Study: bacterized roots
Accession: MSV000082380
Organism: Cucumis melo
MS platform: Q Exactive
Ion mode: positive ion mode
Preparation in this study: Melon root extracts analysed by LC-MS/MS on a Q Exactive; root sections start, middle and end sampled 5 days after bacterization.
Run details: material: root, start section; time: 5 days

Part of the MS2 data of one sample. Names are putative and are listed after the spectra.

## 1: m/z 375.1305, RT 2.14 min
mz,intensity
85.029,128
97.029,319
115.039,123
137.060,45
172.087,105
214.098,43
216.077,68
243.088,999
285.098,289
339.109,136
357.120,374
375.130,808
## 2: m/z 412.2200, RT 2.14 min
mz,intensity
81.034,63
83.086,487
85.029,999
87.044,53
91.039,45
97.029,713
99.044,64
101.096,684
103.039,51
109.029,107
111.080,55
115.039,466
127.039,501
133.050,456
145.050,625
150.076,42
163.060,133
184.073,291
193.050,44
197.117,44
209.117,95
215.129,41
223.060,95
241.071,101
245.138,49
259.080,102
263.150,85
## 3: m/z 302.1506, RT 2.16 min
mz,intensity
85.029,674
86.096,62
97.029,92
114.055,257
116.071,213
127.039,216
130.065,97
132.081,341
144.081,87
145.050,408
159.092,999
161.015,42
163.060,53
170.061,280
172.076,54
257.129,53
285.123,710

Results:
1 (375.1305): Ion C17H19N4O6+, likely [M+H]+ of C17H18N4O6; structure open.
Annotated peaks: 85.029: C4H5O2+ | 97.029: C5H5O2+ | 115.039: C5H7O3+ | 137.060: C8H9O2+ | 172.087: C10H10N3+ | 214.098: C12H12N3O+ | 216.077: C11H10N3O2+ | 243.088: C12H11N4O2+ | 285.098: C14H13N4O3+ | 339.109: C17H15N4O4+ | 357.120: C17H17N4O5+ | 375.130: precursor
Chance of each structure for C17H18N4O6 [M+H]+: Cc1cc2nc3c(=O)[nH]c(=O)nc-3n(CC(O)C(O)C(=O)CO)c2cc1C (30%) | Cc1cc2nc3c(=O)[nH]c(=O)nc-3n(CC3OC(O)C(O)C3O)c2cc1C (12%) | other (58%)
2 (412.2200): Tentative: 3-Hexenylvicianoside (C17H30O10, [M+NH4]+), C(C=CCC)COC1OC(COC2OCC(O)C(O)C2O)C(O)C(O)C1O, or a close isomer.
Annotated peaks: 83.086: C6H11+ | 85.029: C4H5O2+ | 91.039: C3H7O3+ | 97.029: C5H5O2+ | 99.044: C5H7O2+ | 101.096: C6H13O+ | 103.039: C4H7O3+ | 109.029: C6H5O2+ | 111.080: C7H11O+ | 115.039: C5H7O3+ | 127.039: C6H7O3+ | 133.050: C5H9O4+ | 145.050: C6H9O4+ | 150.076: C5H12NO4+ | 163.060: C6H11O5+ | 193.050: C10H9O4+ | 197.117: C11H17O3+ | 209.117: C12H17O3+ | 215.129: C11H19O4+ | 223.060: C11H11O5+ | 245.138: C12H21O5+ | 263.150: C12H23O6+
3 (302.1506): C16H19N3O3, [M+H]+: trp-pro or an isomer (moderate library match). NC(Cc1c[nH]c2ccccc12)C(=O)N1CCCC1C(=O)O.
Annotated peaks: 132.081: C9H10N+ | 144.081: C10H10N+ | 159.092: C10H11N2+ | 170.061: C11H8NO+ | 257.129: C15H17N2O2+ | 285.123: C16H17N2O3+
